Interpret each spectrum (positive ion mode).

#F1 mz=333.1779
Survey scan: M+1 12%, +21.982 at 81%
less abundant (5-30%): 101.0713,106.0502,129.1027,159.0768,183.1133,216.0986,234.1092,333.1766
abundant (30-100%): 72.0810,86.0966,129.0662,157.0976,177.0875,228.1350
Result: Likely formula C13H24N4O6 ([M+H]+, ion C13H25N4O6+). Estimated probability 1.00. tR 506 s. CE 30.
Candidates for C13H24N4O6 [M+H]+, with the chance of each: CC(NC(=O)CNC(=O)C(N)C(C)C)C(=O)NC(CO)C(=O)O (in silico), p=0.22; other, p=0.78
Peaks: m/z 72.0810 C4H10N+; m/z 86.0966 C5H12N+; m/z 101.0713 C4H9N2O+; m/z 106.0502 C3H8NO3+; m/z 129.0662 C5H9N2O2+; m/z 129.1027 C6H13N2O+; m/z 157.0976 C7H13N2O2+ (loss of C6H12N2O4); m/z 159.0768 C6H11N2O3+ (loss of C7H14N2O3); m/z 177.0875 C6H13N2O4+ (loss of C7H12N2O2); m/z 183.1133 C9H15N2O2+ (loss of C4H10N2O4); m/z 216.0986 C8H14N3O4+ (loss of C5H11NO2); m/z 228.1350 C10H18N3O3+ (loss of C3H7NO3); m/z 234.1092 C8H16N3O5+ (loss of C5H9NO); m/z 333.1766 C13H25N4O6+ precursor

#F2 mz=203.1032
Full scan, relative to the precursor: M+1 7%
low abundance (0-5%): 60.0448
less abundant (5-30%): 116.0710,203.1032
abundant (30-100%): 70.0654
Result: Likely formula C8H14N2O4 ([M+H]+, ion C8H15N2O4+). Estimated probability 1.00. tR 523 s. CE 30.
Peaks: m/z 70.0654 C4H8N+ (loss of C4H7NO4); m/z 116.0710 C5H10NO2+ (loss of C3H5NO2); m/z 203.1032 C8H15N2O4+ precursor

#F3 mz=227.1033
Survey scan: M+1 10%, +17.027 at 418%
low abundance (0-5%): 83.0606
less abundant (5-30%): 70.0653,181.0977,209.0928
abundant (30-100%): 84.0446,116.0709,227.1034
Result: Neutral formula C10H14N2O4 ([M+H]+); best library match PyroGlu-Pro, SMILES O=C1CCC(C(=O)N2CCCC2C(=O)O)N1. tR 520 s. CE 30.
Peaks: m/z 70.0653 C4H8N+ pyrrolinium (proline/pyrrolidine immonium); m/z 84.0446 C4H6NO+ (piece *C1CCC(=O)N1); m/z 116.0709 C5H10NO2+ (loss of C5H5NO2); m/z 181.0977 C9H13N2O2+ (loss of CH2O2); m/z 209.0928 C10H13N2O3+ (loss of H2O); m/z 227.1034 C10H15N2O4+ precursor

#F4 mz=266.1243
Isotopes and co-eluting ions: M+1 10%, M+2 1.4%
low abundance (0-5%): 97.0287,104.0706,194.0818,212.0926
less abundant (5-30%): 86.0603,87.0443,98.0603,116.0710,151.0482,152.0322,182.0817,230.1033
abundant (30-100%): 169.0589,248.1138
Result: Likely formula C10H19NO7 ([M+H]+, ion C10H20NO7+). Estimated probability 0.96. tR 520 s. CE 30.
Candidates for C10H19NO7 [M+H]+, with the chance of each: 1-[(3-carboxypropyl)amino]-1-deoxy-fructofuranose, O=C(O)CCCNCC1(O)OC(CO)C(O)C1O, p=0.30; O=C(O)CCCNCC1(O)OCC(O)C(O)C1O, p=0.09; O=C(O)CCCNC1C(O)OC(CO)C(O)C1O, p=0.06; O=C(O)CCCNCC(=O)C(O)C(O)C(O)CO, p=0.04; O=C(O)CCCNCC1OC(O)(CO)C(O)C1O, p=0.03; other, p=0.48
Peaks: m/z 86.0603 C4H8NO+ (loss of C6H12O6); m/z 87.0443 C4H7O2+ (loss of C6H13NO5); m/z 98.0603 C5H8NO+ (loss of C5H12O6); m/z 116.0710 C5H10NO2+ (loss of C5H10O5); m/z 182.0817 C9H12NO3+ (loss of CH8O4); m/z 230.1033 C10H16NO5+ (loss of 2 H2O); m/z 248.1138 C10H18NO6+ (loss of H2O)

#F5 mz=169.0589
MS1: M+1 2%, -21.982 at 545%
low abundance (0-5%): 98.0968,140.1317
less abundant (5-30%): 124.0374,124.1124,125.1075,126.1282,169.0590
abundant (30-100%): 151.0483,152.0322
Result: [M+Na]+ of C5H10N2O3: Glutamine, NC(=O)CCC(N)C(=O)O. Estimated probability 0.91. tR 525 s. CE 30.
Candidates for C5H10N2O3 [M+Na]+, with the chance of each: Glutamine, NC(=O)CCC(N)C(=O)O, p=0.91; other, p=0.09
Peaks: m/z 124.0374 C4H7NNaO2+ (loss of CH3NO); m/z 151.0483 C5H8N2NaO2+ (loss of H2O); m/z 152.0322 C5H7NNaO3+ (loss of NH3); m/z 169.0590 C5H10N2NaO3+ precursor

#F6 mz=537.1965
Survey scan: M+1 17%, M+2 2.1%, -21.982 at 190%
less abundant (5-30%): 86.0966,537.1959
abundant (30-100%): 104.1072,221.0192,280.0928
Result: Composition C16H40N2NaO12P2+; not identified further. Estimated probability 0.97. tR 522 s. CE 30.
Peaks: m/z 86.0966 C5H12N+; m/z 104.1072 C5H14NO+; m/z 280.0928 C8H20NNaO6P+; m/z 537.1959 C16H40N2NaO12P2+ precursor

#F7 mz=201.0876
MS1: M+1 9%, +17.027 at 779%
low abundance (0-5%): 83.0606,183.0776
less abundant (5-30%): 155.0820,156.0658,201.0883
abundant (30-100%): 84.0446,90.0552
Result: Composition C8H13N2O4+; not identified further. Estimated probability 1.00. tR 534 s. CE 30.
Peaks: m/z 83.0606 C4H7N2+ (loss of C4H6O4); m/z 84.0446 C4H6NO+ (loss of C4H7NO3); m/z 90.0552 C3H8NO2+ (loss of C5H5NO2); m/z 155.0820 C7H11N2O2+ (loss of CH2O2); m/z 156.0658 C7H10NO3+ (loss of CH3NO); m/z 201.0883 C8H13N2O4+ precursor

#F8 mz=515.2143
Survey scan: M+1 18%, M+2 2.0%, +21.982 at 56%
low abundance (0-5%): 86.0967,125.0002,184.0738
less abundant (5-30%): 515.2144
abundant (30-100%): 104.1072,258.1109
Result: Composition C16H41N2O12P2+; not identified further. Estimated probability 0.95. tR 522 s. CE 30.
Peaks: m/z 104.1072 C5H14NO+; m/z 125.0002 C2H6O4P+; m/z 184.0738 C5H15NO4P+; m/z 258.1109 C8H21NO6P+; m/z 515.2144 C16H41N2O12P2+ precursor

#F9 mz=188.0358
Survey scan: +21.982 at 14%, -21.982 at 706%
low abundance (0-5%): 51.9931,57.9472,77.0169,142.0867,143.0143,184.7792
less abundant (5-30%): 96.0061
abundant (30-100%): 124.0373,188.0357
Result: [M+Na]+ of C5H11NO3S: Methionine sulfoxide, C[S+]([O-])CCC(N)C(=O)O. Estimated probability 0.92. tR 520 s. CE 30.
Candidates for C5H11NO3S [M+Na]+, with the chance of each: Methionine sulfoxide, C[S+]([O-])CCC(N)C(=O)O, p=0.92; other, p=0.08
Peaks: m/z 96.0061 C2H3NNaO2+ (loss of C3H8OS); m/z 124.0373 C4H7NNaO2+ (loss of CH4OS); m/z 143.0143 C4H8NaO2S+ (loss of CH3NO); m/z 188.0357 C5H11NNaO3S+ precursor

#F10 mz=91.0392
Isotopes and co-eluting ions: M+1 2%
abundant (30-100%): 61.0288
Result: Composition C3H7O3+; not identified further. Estimated probability 1.00. tR 544 s. CE 30.
Candidates for C3H6O3 [M+H]+, with the chance of each: Dihydroxyacetone, O=C(CO)CO, p=0.11; other, p=0.89
Peaks: m/z 61.0288 C2H5O2+ (loss of CH2O)

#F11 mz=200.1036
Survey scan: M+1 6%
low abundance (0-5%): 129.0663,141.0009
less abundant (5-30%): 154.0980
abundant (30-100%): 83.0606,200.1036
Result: Composition C8H14N3O3+; not identified further. Estimated probability 0.99. tR 533 s. CE 30.
Peaks: m/z 83.0606 C4H7N2+ (loss of C4H7NO3); m/z 154.0980 C7H12N3O+ (loss of CH2O2); m/z 200.1036 C8H14N3O3+ precursor

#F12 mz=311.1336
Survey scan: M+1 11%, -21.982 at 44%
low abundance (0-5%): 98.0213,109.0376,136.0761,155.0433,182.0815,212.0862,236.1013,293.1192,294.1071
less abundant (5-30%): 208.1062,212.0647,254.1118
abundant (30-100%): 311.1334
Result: Likely formula C11H20N4O5 ([M+Na]+, ion C11H20N4NaO5+). Estimated probability 1.00. tR 512 s. CE 30.
Candidates for C11H20N4O5 [M+Na]+, with the chance of each: Val-Asn-Gly, CC(C)C(N)C(=O)NC(CC(N)=O)C(=O)NCC(=O)O, p=0.35; other, p=0.65
Peaks: m/z 98.0213 C2H5NNaO2+; m/z 109.0376 C3H6N2NaO+; m/z 136.0761 C8H10NO+ (loss of C3H10N3NaO4); m/z 155.0433 C4H8N2NaO3+ (loss of C7H12N2O2); m/z 182.0815 C9H12NO3+ (loss of C2H8N3NaO2); m/z 208.1062 C8H15N3NaO2+ (loss of C3H5NO3); m/z 212.0647 C6H11N3NaO4+ (loss of C5H9NO); m/z 236.1013 C9H15N3NaO3+ (loss of C2H5NO2); m/z 254.1118 C9H17N3NaO4+ (loss of C2H3NO); m/z 294.1071 C11H17N3NaO5+ (loss of NH3); m/z 311.1334 C11H20N4NaO5+ precursor

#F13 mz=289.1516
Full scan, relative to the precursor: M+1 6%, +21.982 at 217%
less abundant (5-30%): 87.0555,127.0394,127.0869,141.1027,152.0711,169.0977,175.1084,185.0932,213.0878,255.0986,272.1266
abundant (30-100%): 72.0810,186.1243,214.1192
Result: Likely formula C11H20N4O5 ([M+H]+, ion C11H21N4O5+). Estimated probability 1.00. tR 512 s. CE 30.
Candidates for C11H20N4O5 [M+H]+, with the chance of each: Asn-Val-Gly, CC(C)C(NC(=O)C(N)CC(N)=O)C(=O)NCC(=O)O, p=0.18; other, p=0.82
Peaks: m/z 72.0810 C4H10N+; m/z 87.0555 C3H7N2O+; m/z 127.0394 C6H7O3+ (loss of C5H14N4O2); m/z 127.0869 C6H11N2O+ (loss of C5H10N2O4); m/z 141.1027 C7H13N2O+ (loss of C4H8N2O4); m/z 152.0711 C8H10NO2+ (loss of C3H11N3O3); m/z 169.0977 C8H13N2O2+ (loss of C3H8N2O3); m/z 175.1084 C7H15N2O3+ (loss of C4H6N2O2); m/z 185.0932 C8H13N2O3+ (loss of C3H8N2O2); m/z 186.1243 C8H16N3O2+ (loss of C3H5NO3); m/z 213.0878 C9H13N2O4+ (loss of C2H8N2O); m/z 214.1192 C9H16N3O3+ (loss of C2H5NO2)

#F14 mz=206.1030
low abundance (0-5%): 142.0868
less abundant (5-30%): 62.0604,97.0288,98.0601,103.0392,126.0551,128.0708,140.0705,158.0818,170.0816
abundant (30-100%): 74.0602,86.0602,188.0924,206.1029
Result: Composition C8H16NO5+; not identified further. Likely class: Organooxygen compounds. Estimated probability 0.99. tR 515 s. CE 30.
Peaks: m/z 62.0604 C2H8NO+ (loss of C6H8O4); m/z 74.0602 C3H8NO+ (loss of C5H8O4); m/z 86.0602 C4H8NO+ (loss of C4H8O4); m/z 97.0288 C5H5O2+ (loss of C3H11NO3); m/z 98.0601 C5H8NO+ (loss of C3H8O4); m/z 103.0392 C4H7O3+ (loss of C4H9NO2); m/z 126.0551 C6H8NO2+ (loss of C2H8O3); m/z 128.0708 C6H10NO2+ (loss of C2H6O3); m/z 140.0705 C7H10NO2+ (loss of CH6O3); m/z 142.0868 C7H12NO2+ (loss of CH2O2 + H2O); m/z 158.0818 C7H12NO3+ (loss of CH4O2); m/z 170.0816 C8H12NO3+ (loss of 2 H2O); m/z 188.0924 C8H14NO4+ (loss of H2O); m/z 206.1029 C8H16NO5+ precursor

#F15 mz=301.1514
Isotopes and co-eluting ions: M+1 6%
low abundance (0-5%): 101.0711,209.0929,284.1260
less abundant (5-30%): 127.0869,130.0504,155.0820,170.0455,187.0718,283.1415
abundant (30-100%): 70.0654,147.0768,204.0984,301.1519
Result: Likely formula C12H20N4O5 ([M+H]+, ion C12H21N4O5+). Estimated probability 1.00. tR 541 s. CE 30.
Candidates for C12H20N4O5 [M+H]+, with the chance of each: Pro-Gly-Gln, NC(=O)CCC(NC(=O)CNC(=O)C1CCCN1)C(=O)O, p=0.45; other, p=0.55
Peaks: m/z 70.0654 C4H8N+; m/z 101.0711 C4H9N2O+; m/z 127.0869 C6H11N2O+ (loss of C6H10N2O4); m/z 130.0504 C5H8NO3+ (loss of C7H13N3O2); m/z 147.0768 C5H11N2O3+ (loss of C7H10N2O2); m/z 155.0820 C7H11N2O2+ (loss of C5H10N2O3); m/z 170.0455 C7H8NO4+ (loss of C5H13N3O); m/z 187.0718 C7H11N2O4+ (loss of C5H10N2O); m/z 204.0984 C7H14N3O4+ (loss of C5H7NO); m/z 209.0929 C10H13N2O3+ (loss of C2H8N2O2); m/z 283.1415 C12H19N4O4+ (loss of H2O); m/z 301.1519 C12H21N4O5+ precursor

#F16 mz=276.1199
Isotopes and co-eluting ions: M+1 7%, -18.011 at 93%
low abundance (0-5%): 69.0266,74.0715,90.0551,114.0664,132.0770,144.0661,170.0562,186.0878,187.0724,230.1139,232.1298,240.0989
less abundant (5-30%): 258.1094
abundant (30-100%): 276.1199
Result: Composition C10H18N3O6+; not identified further. Estimated probability 0.99. tR 533 s. CE 30.
Peaks: m/z 90.0551 C3H8NO2+ (loss of C7H10N2O4); m/z 132.0770 C4H10N3O2+ (loss of C6H8O4); m/z 144.0661 C6H10NO3+ (loss of C4H8N2O3); m/z 170.0562 C6H8N3O3+ (loss of C4H10O3); m/z 186.0878 C7H12N3O3+ (loss of C3H6O3); m/z 187.0724 C7H11N2O4+ (loss of C3H7NO2); m/z 230.1139 C9H16N3O4+ (loss of CH2O2); m/z 232.1298 C9H18N3O4+ (loss of CO2); m/z 240.0989 C10H14N3O4+ (loss of 2 H2O); m/z 258.1094 C10H16N3O5+ (loss of H2O); m/z 276.1199 C10H18N3O6+ precursor

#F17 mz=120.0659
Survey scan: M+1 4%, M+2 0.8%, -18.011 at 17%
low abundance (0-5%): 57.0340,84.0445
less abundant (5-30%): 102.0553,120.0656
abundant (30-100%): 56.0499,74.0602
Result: Likely formula C4H9NO3 ([M+H]+, ion C4H10NO3+). Estimated probability 1.00. tR 503 s. CE 30.
Candidates for C4H9NO3 [M+H]+, with the chance of each: threonine, CC(O)C(N)C(=O)O, p=0.16; other, p=0.84
Peaks: m/z 56.0499 C3H6N+ (loss of CH2O2 + H2O); m/z 74.0602 C3H8NO+ (loss of CH2O2); m/z 84.0445 C4H6NO+ (loss of 2 H2O); m/z 102.0553 C4H8NO2+ (loss of H2O); m/z 120.0656 C4H10NO3+ precursor

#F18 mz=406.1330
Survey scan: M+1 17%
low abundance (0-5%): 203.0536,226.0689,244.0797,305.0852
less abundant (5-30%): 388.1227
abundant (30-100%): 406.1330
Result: C14H25NO11, seen as [M+Na]+. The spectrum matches Gal.beta.1-4GlcNAc, CC(=O)NC1C(O)OC(CO)C(OC2OC(CO)C(O)C(O)C2O)C1O (MSI level 2). No standard was run, so an isomer is possible. tR 502 s. CE 30.
Peaks: m/z 203.0536 C6H12NaO6+; m/z 226.0689 C8H13NNaO5+ (loss of C6H12O6); m/z 244.0797 C8H15NNaO6+ (loss of C6H10O5); m/z 305.0852 C10H18NaO9+ (loss of C4H7NO2); m/z 388.1227 C14H23NNaO10+ (loss of H2O); m/z 406.1330 C14H25NNaO11+ precursor

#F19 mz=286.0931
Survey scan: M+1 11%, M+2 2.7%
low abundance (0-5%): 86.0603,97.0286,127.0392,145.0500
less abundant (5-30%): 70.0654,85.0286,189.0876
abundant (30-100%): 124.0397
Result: Composition C12H16NO7+; not identified further. Estimated probability 1.00. tR 534 s. CE 30.
Candidates for C12H16NO7 [M]+, with the chance of each: N-Glucosylnicotinate, O=C(O)c1ccc[n+](C2OC(CO)C(O)C(O)C2O)c1, p=0.42; other, p=0.58
Peaks: m/z 70.0654 C4H8N+; m/z 85.0286 C4H5O2+; m/z 124.0397 C6H6NO2+ (loss of C6H10O5)

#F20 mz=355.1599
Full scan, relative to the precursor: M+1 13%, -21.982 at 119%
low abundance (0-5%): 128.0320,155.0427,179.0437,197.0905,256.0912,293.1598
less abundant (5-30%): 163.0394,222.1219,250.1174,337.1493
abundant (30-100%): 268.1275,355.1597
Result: Likely formula C13H24N4O6 ([M+Na]+, ion C13H24N4NaO6+). Estimated probability 0.99. tR 506 s. CE 30.
Candidates for C13H24N4O6 [M+Na]+, with the chance of each: CC(NC(=O)CNC(=O)C(N)C(C)C)C(=O)NC(CO)C(=O)O (in silico), p=0.13; other, p=0.87
Peaks: m/z 128.0320 C3H7NNaO3+; m/z 163.0394 C9H7O3+ (loss of C4H17N4NaO3); m/z 197.0905 C7H14N2NaO3+ (loss of C6H10N2O3); m/z 222.1219 C9H17N3NaO2+ (loss of C4H7NO4); m/z 250.1174 C10H17N3NaO3+ (loss of C3H7NO3); m/z 256.0912 C8H15N3NaO5+ (loss of C5H9NO); m/z 268.1275 C10H19N3NaO4+ (loss of C3H5NO2); m/z 293.1598 C12H22N4NaO3+ (loss of CH2O3); m/z 337.1493 C13H22N4NaO5+ (loss of H2O); m/z 355.1597 C13H24N4NaO6+ precursor

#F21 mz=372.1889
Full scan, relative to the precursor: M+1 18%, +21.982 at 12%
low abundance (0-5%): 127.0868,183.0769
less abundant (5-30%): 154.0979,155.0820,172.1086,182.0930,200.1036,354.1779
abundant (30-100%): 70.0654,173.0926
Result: Likely formula C15H25N5O6 ([M+H]+, ion C15H26N5O6+). Estimated probability 1.00. tR 544 s. CE 30.
Candidates for C15H25N5O6 [M+H]+, with the chance of each: CC(NC(=O)C(N)CCC(N)=O)C(=O)N1CCCC1C(=O)NCC(=O)O (in silico), p=0.19; other, p=0.81
Peaks: m/z 70.0654 C4H8N+; m/z 154.0979 C7H12N3O+; m/z 155.0820 C7H11N2O2+; m/z 172.1086 C7H14N3O2+; m/z 173.0926 C7H13N2O3+ (loss of C8H13N3O3); m/z 182.0930 C8H12N3O2+ (loss of C7H14N2O4); m/z 200.1036 C8H14N3O3+ (loss of C7H12N2O3); m/z 354.1779 C15H24N5O5+ (loss of H2O)

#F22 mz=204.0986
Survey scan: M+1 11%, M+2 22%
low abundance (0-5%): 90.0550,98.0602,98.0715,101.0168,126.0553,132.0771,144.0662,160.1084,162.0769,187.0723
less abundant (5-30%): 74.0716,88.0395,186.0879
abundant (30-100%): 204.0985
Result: Likely formula C7H13N3O4 ([M+H]+, ion C7H14N3O4+). Estimated probability 0.82. tR 509 s. CE 30.
Candidates for C7H13N3O4 [M+H]+, with the chance of each: CN(C(=N)N)C(CCC(=O)O)C(=O)O (in silico), p=0.18; other, p=0.82
Peaks: m/z 88.0395 C3H6NO2+ (loss of C4H8N2O2); m/z 90.0550 C3H8NO2+ (loss of C4H6N2O2); m/z 98.0602 C5H8NO+ (loss of C2H6N2O3); m/z 98.0715 C4H8N3+ (loss of C3H6O4); m/z 126.0553 C6H8NO2+ (loss of CH6N2O2); m/z 132.0771 C4H10N3O2+ (loss of C3H4O2); m/z 144.0662 C6H10NO3+ (loss of CH4N2O); m/z 160.1084 C6H14N3O2+ (loss of CO2); m/z 162.0769 C6H12NO4+ (loss of CH2N2); m/z 186.0879 C7H12N3O3+ (loss of H2O); m/z 187.0723 C7H11N2O4+ (loss of NH3); m/z 204.0985 C7H14N3O4+ precursor

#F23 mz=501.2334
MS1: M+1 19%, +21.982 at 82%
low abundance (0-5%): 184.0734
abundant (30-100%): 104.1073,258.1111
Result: Level 4: C23H31F3N4O5 | [M+H]+. tR 523 s. CE 30.
Peaks: m/z 104.1073 C5H14NO+; m/z 258.1111 C13H15F3NO+

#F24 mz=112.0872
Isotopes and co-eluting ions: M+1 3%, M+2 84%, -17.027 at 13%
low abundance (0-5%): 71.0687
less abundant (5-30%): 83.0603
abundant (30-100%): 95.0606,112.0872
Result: [M+H]+ of C5H9N3: Histamine, NCCc1c[nH]cn1. Likely class: Organonitrogen compounds. Estimated probability 0.97. tR 503 s. CE 30.
Candidates for C5H9N3 [M+H]+, with the chance of each: Histamine, NCCc1c[nH]cn1, p=0.97; other, p=0.03
Peaks: m/z 83.0603 C4H7N2+ (loss of CH3N); m/z 95.0606 C5H7N2+ (loss of NH3); m/z 112.0872 C5H10N3+ precursor

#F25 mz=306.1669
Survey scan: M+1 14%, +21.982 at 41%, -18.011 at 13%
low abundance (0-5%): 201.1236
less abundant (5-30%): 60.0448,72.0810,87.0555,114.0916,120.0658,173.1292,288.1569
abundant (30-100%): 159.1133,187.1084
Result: Likely formula C12H23N3O6 ([M+H]+, ion C12H24N3O6+). Estimated probability 1.00. tR 510 s. CE 30.
Candidates for C12H23N3O6 [M+H]+, with the chance of each: Ser-Val-Thr, CC(C)C(NC(=O)C(N)CO)C(=O)NC(C(=O)O)C(C)O, p=0.25; other, p=0.75
Peaks: m/z 60.0448 C2H6NO+; m/z 72.0810 C4H10N+; m/z 87.0555 C3H7N2O+; m/z 114.0916 C6H12NO+ (loss of C6H12N2O5); m/z 120.0658 C4H10NO3+ (loss of C8H14N2O3); m/z 159.1133 C7H15N2O2+ (loss of C5H9NO4); m/z 173.1292 C8H17N2O2+ (loss of C4H7NO4); m/z 187.1084 C8H15N2O3+ (loss of C4H9NO3); m/z 288.1569 C12H22N3O5+ (loss of H2O)

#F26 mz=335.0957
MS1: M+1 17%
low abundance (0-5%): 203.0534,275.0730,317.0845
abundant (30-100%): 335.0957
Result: Likely formula C11H20O10 ([M+Na]+, ion C11H20NaO10+). Estimated probability 0.95. tR 502 s. CE 30.
Candidates for C11H20O10 [M+Na]+, with the chance of each: Gaxilose, O=CC(O)C(O)C(CO)OC1OC(CO)C(O)C(O)C1O, p=0.26; Galactose-beta-1,4-xylose, OCC1OC(OC2COC(O)C(O)C2O)C(O)C(O)C1O, p=0.10; O=CC(O)C(O)C(O)COC1OC(CO)C(O)C(O)C1O, p=0.06; 2-O-b-Galactopyranosyl-xylose, OCC1OC(OC2C(O)OCC(O)C2O)C(O)C(O)C1O, p=0.05; beta-Gal-(1->3)-Ara, OCC1OC(OC2C(O)COC(O)C2O)C(O)C(O)C1O, p=0.05; other, p=0.48
Peaks: m/z 203.0534 C6H12NaO6+ (loss of C5H8O4); m/z 317.0845 C11H18NaO9+ (loss of H2O); m/z 335.0957 C11H20NaO10+ precursor

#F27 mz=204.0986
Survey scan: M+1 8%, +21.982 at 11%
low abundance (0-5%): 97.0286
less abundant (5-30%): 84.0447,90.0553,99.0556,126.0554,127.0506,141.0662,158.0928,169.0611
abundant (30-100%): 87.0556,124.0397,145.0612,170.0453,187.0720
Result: Composition C7H14N3O4+; not identified further. Likely class: Carboxylic acids and derivatives. Estimated probability 1.00. tR 539 s. CE 30.
Peaks: m/z 84.0447 C4H6NO+ (loss of C3H8N2O3); m/z 87.0556 C3H7N2O+ (loss of C4H7NO3); m/z 90.0553 C3H8NO2+ (loss of C4H6N2O2); m/z 97.0286 C5H5O2+ (loss of C2H9N3O2); m/z 99.0556 C4H7N2O+ (loss of C3H7NO3); m/z 124.0397 C6H6NO2+ (loss of CH8N2O2); m/z 126.0554 C6H8NO2+ (loss of CH6N2O2); m/z 127.0506 C5H7N2O2+ (loss of C2H7NO2); m/z 141.0662 C6H9N2O2+ (loss of CH5NO2); m/z 145.0612 C5H9N2O3+ (loss of C2H5NO); m/z 158.0928 C6H12N3O2+ (loss of CH2O2); m/z 169.0611 C7H9N2O3+ (loss of H2O + NH3); m/z 187.0720 C7H11N2O4+ (loss of NH3)

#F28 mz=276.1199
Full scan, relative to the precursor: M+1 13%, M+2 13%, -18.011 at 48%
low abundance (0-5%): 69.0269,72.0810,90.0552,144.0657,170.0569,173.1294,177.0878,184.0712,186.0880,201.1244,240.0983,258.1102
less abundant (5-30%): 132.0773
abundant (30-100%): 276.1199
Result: Composition C10H18N3O6+; not identified further. Estimated probability 0.93. tR 511 s. CE 30.
Peaks: m/z 72.0810 C4H10N+; m/z 90.0552 C3H8NO2+ (loss of C7H10N2O4); m/z 132.0773 C4H10N3O2+ (loss of C6H8O4); m/z 144.0657 C6H10NO3+ (loss of C4H8N2O3); m/z 170.0569 C6H8N3O3+ (loss of C4H10O3); m/z 173.1294 C8H17N2O2+ (loss of C2HNO4); m/z 177.0878 C6H13N2O4+ (loss of C4H5NO2); m/z 184.0712 C7H10N3O3+ (loss of C3H8O3); m/z 186.0880 C7H12N3O3+ (loss of C3H6O3); m/z 201.1244 C9H17N2O3+ (loss of CHNO3); m/z 240.0983 C10H14N3O4+ (loss of 2 H2O); m/z 276.1199 C10H18N3O6+ precursor

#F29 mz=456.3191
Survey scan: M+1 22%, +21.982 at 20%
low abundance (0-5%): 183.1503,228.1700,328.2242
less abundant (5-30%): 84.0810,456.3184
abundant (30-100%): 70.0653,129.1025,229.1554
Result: Composition C22H42N5O5+; not identified further. Estimated probability 0.99. tR 500 s. CE 30.
Peaks: m/z 70.0653 C4H8N+; m/z 84.0810 C5H10N+; m/z 129.1025 C6H13N2O+; m/z 229.1554 C11H21N2O3+; m/z 456.3184 C22H42N5O5+ precursor

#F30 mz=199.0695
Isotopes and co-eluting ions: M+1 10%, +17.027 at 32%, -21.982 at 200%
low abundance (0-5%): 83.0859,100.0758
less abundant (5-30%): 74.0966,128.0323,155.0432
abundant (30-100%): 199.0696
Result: Likely formula C6H12N2O4 ([M+Na]+, ion C6H12N2NaO4+). Estimated probability 0.96. tR 537 s. CE 30.
Peaks: m/z 74.0966 C4H12N+ (loss of C2NNaO4); m/z 83.0859 C6H11+ (loss of HN2NaO4); m/z 100.0758 C5H10NO+ (loss of CH2NNaO3); m/z 128.0323 C3H7NNaO3+ (loss of C3H5NO); m/z 155.0432 C4H8N2NaO3+ (loss of C2H4O); m/z 199.0696 C6H12N2NaO4+ precursor

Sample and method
Instrument: Thermo Q Exactive Plus Orbitrap
Run type: pooled QC
Method: HILIC, positive mode
Sample: material: Jejunum
Dataset: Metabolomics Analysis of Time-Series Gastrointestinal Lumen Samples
